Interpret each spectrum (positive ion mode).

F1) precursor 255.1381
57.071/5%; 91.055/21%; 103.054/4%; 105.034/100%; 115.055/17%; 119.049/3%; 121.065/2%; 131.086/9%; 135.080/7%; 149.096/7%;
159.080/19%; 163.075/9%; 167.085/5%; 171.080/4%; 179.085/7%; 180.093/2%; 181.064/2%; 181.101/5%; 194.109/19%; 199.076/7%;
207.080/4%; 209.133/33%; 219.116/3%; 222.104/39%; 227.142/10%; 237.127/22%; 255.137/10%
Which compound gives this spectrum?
Composition C17H19O2+; not identified further. Eluted at 571 s.
Fragment ions: 57.071 C4H9+; 91.055 C7H7+; 105.034 C7H5O+; 115.055 C9H7+; 131.086 C10H11+; 135.080 C9H11O+; 149.096 C10H13O+; 159.080 C11H11O+ loss of C6H8O; 163.075 C10H11O2+ loss of C7H8; 167.085 C13H11+ loss of C4H8O2; 179.085 C14H11+ loss of C3H8O2; 181.101 C14H13+ loss of C3H6O2; 194.109 C15H14+•; 199.076 C13H11O2+ loss of C4H8; 207.080 C15H11O+ loss of C2H8O; 209.133 C16H17+ loss of CH2O2; 222.104 C16H14O+•; 237.127 C17H17O+ loss of H2O; 255.137 precursor

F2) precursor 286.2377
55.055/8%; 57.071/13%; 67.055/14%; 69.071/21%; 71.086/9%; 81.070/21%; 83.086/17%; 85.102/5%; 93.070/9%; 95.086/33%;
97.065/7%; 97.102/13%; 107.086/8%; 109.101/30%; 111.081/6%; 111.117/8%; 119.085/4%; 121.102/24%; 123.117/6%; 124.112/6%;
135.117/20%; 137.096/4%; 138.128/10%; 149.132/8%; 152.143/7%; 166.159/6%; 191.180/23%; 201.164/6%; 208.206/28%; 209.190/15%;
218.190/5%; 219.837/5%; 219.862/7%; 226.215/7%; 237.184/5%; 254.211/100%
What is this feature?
Ion C16H32NO3+, likely [M+H]+ of C16H31NO3; structure open. Eluted at 576 s.
Fragment ions: 55.055 C4H7+; 57.071 C4H9+; 67.055 C5H7+; 69.071 C5H9+; 71.086 C5H11+; 81.070 C6H9+; 83.086 C6H11+; 85.102 C6H13+; 93.070 C7H9+; 95.086 C7H11+; 97.065 C6H9O+; 97.102 C7H13+; 107.086 C8H11+; 109.101 C8H13+; 111.081 C7H11O+; 111.117 C8H15+; 121.102 C9H13+; 123.117 C9H15+; 124.112 C8H14N+; 135.117 C10H15+; 137.096 C9H13O+; 138.128 C9H16N+; 149.132 C11H17+; 152.143 C10H18N+; 166.159 C11H20N+; 191.180 C14H23+ loss of C2H9NO3; 201.164 C15H21+ loss of CH11NO3; 208.206 C14H26N+ loss of C2H6O3; 209.190 C14H25O+ loss of C2H7NO2; 218.190 C15H24N+ loss of CH8O3; 254.211 C15H28NO2+ loss of CH4O

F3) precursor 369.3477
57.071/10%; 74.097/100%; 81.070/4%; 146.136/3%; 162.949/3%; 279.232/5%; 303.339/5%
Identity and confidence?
Composition C22H45N2O2+; not identified further. Eluted at 589 s.
Fragment ions: 57.071 C4H9+; 74.097 C4H12N+; 81.070 C6H9+

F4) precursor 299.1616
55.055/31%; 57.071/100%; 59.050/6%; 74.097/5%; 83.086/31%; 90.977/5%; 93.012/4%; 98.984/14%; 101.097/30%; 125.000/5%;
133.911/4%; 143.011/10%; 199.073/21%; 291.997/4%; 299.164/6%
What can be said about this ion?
Composition C12H28O6P+; not identified further. Eluted at 604 s.
Fragment ions: 55.055 C4H7+; 57.071 C4H9+; 59.050 C3H7O+; 83.086 C6H11+; 98.984 H4O4P+; 101.097 C6H13O+; 125.000 C2H6O4P+; 143.011 C2H8O5P+; 199.073 C6H16O5P+; 299.164 precursor

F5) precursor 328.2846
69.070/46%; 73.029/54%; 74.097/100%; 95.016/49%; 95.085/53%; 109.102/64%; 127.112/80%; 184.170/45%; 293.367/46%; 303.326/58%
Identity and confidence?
Composition C19H38NO3+; not identified further. Eluted at 613 s.
Fragment ions: 69.070 C5H9+; 73.029 C3H5O2+; 74.097 C4H12N+; 95.085 C7H11+; 109.102 C8H13+; 127.112 C8H15O+; 184.170 C11H22NO+
Ranked candidates for C19H37NO3 [M+H]+: 11-(octanoylamino)undecanoic acid, CCCCCCCC(=O)NCCCCCCCCCCC(=O)O (24%); not listed (76%)

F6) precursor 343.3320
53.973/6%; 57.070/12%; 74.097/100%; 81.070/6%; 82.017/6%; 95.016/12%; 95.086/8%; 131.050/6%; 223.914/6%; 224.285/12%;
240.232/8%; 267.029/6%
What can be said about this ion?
Composition C20H43N2O2+; not identified further. Eluted at 579 s.
Fragment ions: 57.070 C4H9+; 74.097 C4H12N+; 81.070 C6H9+; 95.086 C7H11+; 240.232 C15H30NO+

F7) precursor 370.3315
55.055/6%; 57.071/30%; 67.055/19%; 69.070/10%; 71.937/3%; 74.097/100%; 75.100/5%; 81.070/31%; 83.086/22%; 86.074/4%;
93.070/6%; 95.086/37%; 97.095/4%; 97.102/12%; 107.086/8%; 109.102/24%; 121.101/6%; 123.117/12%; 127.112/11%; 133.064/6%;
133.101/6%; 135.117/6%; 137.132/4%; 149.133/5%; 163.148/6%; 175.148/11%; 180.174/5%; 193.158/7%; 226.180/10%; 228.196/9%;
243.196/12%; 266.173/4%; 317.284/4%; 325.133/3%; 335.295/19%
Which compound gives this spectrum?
Composition C22H44NO3+; not identified further. Eluted at 607 s.
Fragment ions: 55.055 C4H7+; 57.071 C4H9+; 67.055 C5H7+; 69.070 C5H9+; 81.070 C6H9+; 83.086 C6H11+; 93.070 C7H9+; 95.086 C7H11+; 97.102 C7H13+; 107.086 C8H11+; 109.102 C8H13+; 121.101 C9H13+; 123.117 C9H15+; 127.112 C8H15O+; 133.064 C9H9O+; 133.101 C10H13+; 135.117 C10H15+; 149.133 C11H17+; 163.148 C12H19+; 175.148 C13H19+; 180.174 C12H22N+; 228.196 C13H26NO2+; 243.196 C14H27O3+; 317.284 C22H37O+ loss of 2 H2O + NH3; 335.295 C22H39O2+ loss of H2O + NH3

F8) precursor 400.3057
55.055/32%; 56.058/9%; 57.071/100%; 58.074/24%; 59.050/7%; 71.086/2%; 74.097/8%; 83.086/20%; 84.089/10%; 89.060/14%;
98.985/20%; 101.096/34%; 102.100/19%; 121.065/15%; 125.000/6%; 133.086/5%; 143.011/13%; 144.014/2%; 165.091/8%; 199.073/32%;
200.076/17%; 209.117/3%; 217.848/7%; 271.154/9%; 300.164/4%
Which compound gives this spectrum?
Ion C22H42NO5+, likely [M+NH4]+ of C22H38O5; structure open. Eluted at 603 s.
Fragment ions: 55.055 C4H7+; 57.071 C4H9+; 59.050 C3H7O+; 83.086 C6H11+; 101.096 C6H13O+; 121.065 C8H9O+; 165.091 C10H13O2+; 271.154 C14H23O5+
Ranked candidates for C22H38O5 [M+NH4]+: Triton X-45(n=4), CC(C)(C)CC(C)(C)c1ccc(OCCOCCOCCOCCO)cc1 (44%); not listed (56%)

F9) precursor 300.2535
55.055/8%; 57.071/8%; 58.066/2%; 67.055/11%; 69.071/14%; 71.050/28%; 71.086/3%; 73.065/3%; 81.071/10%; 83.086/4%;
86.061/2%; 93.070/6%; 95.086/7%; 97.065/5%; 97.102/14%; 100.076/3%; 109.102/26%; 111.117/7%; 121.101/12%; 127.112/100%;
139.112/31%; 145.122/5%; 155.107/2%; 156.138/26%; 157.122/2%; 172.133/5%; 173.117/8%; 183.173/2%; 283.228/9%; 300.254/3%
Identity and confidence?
Composition C17H34NO3+; not identified further. Eluted at 576 s.
Fragment ions: 55.055 C4H7+; 57.071 C4H9+; 67.055 C5H7+; 69.071 C5H9+; 71.050 C4H7O+; 81.071 C6H9+; 83.086 C6H11+; 93.070 C7H9+; 95.086 C7H11+; 97.065 C6H9O+; 97.102 C7H13+; 109.102 C8H13+; 111.117 C8H15+; 121.101 C9H13+; 127.112 C8H15O+; 139.112 C9H15O+; 145.122 C8H17O2+; 156.138 C9H18NO+; 172.133 C9H18NO2+; 173.117 C9H17O3+; 283.228 C17H31O3+ loss of NH3; 300.254 precursor

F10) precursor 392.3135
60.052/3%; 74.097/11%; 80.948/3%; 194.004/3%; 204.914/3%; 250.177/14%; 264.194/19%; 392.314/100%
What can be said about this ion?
Composition C22H43NNaO3+; not identified further. Another ion of the same compound would help confirm this. Eluted at 607 s.
Fragment ions: 74.097 C4H12N+; 250.177 C13H25NNaO2+; 264.194 C14H27NNaO2+; 392.314 precursor

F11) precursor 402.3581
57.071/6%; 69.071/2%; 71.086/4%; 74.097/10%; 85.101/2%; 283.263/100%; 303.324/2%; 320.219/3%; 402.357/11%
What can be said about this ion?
Composition C23H48NO4+; not identified further. Eluted at 565 s.
Fragment ions: 57.071 C4H9+; 71.086 C5H11+; 74.097 C4H12N+; 283.263 C18H35O2+; 402.357 precursor

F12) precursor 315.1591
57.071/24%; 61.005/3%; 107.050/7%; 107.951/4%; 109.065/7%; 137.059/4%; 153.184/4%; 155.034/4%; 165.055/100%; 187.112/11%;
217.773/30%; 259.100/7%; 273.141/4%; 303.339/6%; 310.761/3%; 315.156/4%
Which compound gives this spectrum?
Ion C19H23O4+, likely [M+H]+ of C19H22O4; structure open. Eluted at 614 s.
Fragment ions: 57.071 C4H9+; 107.050 C7H7O+; 109.065 C7H9O+; 137.059 C8H9O2+; 165.055 C9H9O3+; 187.112 C13H15O+

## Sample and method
MS platform: Q Exactive
Study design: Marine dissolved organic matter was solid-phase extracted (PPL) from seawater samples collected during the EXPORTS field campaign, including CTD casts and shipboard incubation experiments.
Sample metadata: run type: blank; method: LC-MS/MS positive mode, Q Exactive
Data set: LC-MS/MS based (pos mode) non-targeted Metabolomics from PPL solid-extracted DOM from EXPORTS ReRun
